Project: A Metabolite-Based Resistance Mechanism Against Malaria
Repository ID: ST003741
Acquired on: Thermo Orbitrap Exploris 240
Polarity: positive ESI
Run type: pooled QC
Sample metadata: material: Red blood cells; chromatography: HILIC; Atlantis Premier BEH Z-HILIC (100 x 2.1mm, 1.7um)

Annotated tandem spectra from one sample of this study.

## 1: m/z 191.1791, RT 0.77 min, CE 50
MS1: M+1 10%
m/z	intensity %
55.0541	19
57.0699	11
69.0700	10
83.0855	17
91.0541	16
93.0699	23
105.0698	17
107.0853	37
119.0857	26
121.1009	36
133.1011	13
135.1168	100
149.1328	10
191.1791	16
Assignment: Ion formula C14H23+; adduct and structure open.
Assigned peaks: 55.0541 = C4H7+; 57.0699 = C4H9+; 69.0700 = C5H9+; 83.0855 = C6H11+; 91.0541 = C7H7+; 93.0699 = C7H9+ loss of C7H14; 105.0698 = C8H9+ loss of C6H14; 107.0853 = C8H11+ loss of C6H12; 119.0857 = C9H11+ loss of C5H12; 121.1009 = C9H13+ loss of C5H10; 133.1011 = C10H13+ loss of C4H10; 135.1168 = C10H15+ loss of C4H8; 149.1328 = C11H17+ loss of C3H6; 191.1791 = C14H23+ (precursor)

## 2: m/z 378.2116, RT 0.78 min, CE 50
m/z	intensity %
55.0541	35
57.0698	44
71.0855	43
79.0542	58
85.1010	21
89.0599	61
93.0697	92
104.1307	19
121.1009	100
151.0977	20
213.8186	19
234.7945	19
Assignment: Likely formula C17H28O8 ([M+NH4]+, ion C17H32NO8+).
Assigned peaks: 55.0541 = C4H7+; 57.0698 = C4H9+; 71.0855 = C5H11+; 79.0542 = C6H7+; 85.1010 = C6H13+; 89.0599 = C4H9O2+; 93.0697 = C7H9+; 121.1009 = C9H13+

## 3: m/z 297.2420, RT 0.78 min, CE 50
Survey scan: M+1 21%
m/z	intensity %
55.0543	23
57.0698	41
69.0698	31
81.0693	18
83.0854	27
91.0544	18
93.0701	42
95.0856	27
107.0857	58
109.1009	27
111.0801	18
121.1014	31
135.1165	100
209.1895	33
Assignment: Ion formula C18H33O3+; adduct and structure open.
Assigned peaks: 55.0543 = C4H7+; 57.0698 = C4H9+; 69.0698 = C5H9+; 81.0693 = C6H9+; 83.0854 = C6H11+; 91.0544 = C7H7+; 93.0701 = C7H9+; 95.0856 = C7H11+; 107.0857 = C8H11+; 109.1009 = C8H13+; 111.0801 = C7H11O+; 121.1014 = C9H13+; 135.1165 = C10H15+; 209.1895 = C14H25O+ loss of C4H8O2

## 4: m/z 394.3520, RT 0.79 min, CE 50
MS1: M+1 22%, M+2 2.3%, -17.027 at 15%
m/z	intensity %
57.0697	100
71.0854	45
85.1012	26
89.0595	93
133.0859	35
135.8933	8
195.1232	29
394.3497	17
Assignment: Likely formula C21H44O5 ([M+NH4]+, ion C21H48NO5+). Class: Organooxygen compounds.
Possible structures for C21H44O5 [M+NH4]+ (probability): 2-[2-[2-(2-tridecoxyethoxy)ethoxy]ethoxy]ethanol, CCCCCCCCCCCCCOCCOCCOCCOCCO (48%); not listed (52%)
Assigned peaks: 57.0697 = C4H9+; 71.0854 = C5H11+; 85.1012 = C6H13+; 195.1232 = C8H19O5+; 394.3497 = C21H48NO5+ (precursor)

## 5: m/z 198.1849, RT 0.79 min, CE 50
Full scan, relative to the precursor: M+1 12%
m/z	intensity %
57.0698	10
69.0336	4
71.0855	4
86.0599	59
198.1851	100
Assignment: Likely formula C12H23NO ([M+H]+, ion C12H24NO+).
Possible structures (probability): N-Octyl-2-pyrrolidone, CCCCCCCCN1CCCC1=O as [M+H]+ (8%); 4-(octylamino)butanoic acid, CCCCCCCCNCCCC(=O)O as [M+H-H2O]+ (6%); not listed (86%)
Assigned peaks: 57.0698 = C4H9+; 69.0336 = C4H5O+; 71.0855 = C5H11+; 86.0599 = C4H8NO+; 198.1851 = C12H24NO+ (precursor)

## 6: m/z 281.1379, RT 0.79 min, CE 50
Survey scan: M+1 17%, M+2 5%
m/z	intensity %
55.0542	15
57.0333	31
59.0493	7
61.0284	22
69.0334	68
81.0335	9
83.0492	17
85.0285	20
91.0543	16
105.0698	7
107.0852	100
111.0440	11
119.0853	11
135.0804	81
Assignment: Ion formula C15H21O5+; adduct and structure open.
Possible structures for C15H22O6 [M+H-H2O]+ (probability): Cc1ccc(C2OC(CO)C(O)C(C(O)CO)O2)cc1C (27%); Cc1ccc(C2OCC(O)C(C(O)C(O)CO)O2)cc1C (9%); Cc1ccc(C2OCC(O)C(C(O)C(O)CO)O2)c(C)c1 (7%); not listed (57%)
Assigned peaks: 55.0542 = C4H7+; 57.0333 = C3H5O+; 59.0493 = C3H7O+; 61.0284 = C2H5O2+; 69.0334 = C4H5O+; 81.0335 = C5H5O+; 83.0492 = C5H7O+; 85.0285 = C4H5O2+; 91.0543 = C7H7+; 105.0698 = C8H9+; 107.0852 = C8H11+; 111.0440 = C6H7O2+; 119.0853 = C9H11+; 135.0804 = C9H11O+

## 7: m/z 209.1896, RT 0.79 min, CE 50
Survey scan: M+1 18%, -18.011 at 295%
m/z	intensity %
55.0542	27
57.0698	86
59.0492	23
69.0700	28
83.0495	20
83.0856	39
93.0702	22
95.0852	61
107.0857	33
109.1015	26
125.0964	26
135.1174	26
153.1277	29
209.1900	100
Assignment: Ion formula C14H25O+; adduct and structure open.
Assigned peaks: 55.0542 = C4H7+; 57.0698 = C4H9+; 59.0492 = C3H7O+; 69.0700 = C5H9+; 83.0495 = C5H7O+; 83.0856 = C6H11+; 93.0702 = C7H9+; 95.0852 = C7H11+; 107.0857 = C8H11+; 109.1015 = C8H13+; 125.0964 = C8H13O+ loss of C6H12; 135.1174 = C10H15+ loss of C4H10O; 153.1277 = C10H17O+ loss of C4H8; 209.1900 = C14H25O+ (precursor)

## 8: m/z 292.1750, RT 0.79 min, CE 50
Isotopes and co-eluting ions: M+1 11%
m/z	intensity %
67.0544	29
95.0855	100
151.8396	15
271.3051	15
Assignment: Ion formula C13H26NO6+; adduct and structure open.
Assigned peaks: 67.0544 = C5H7+; 95.0855 = C7H11+
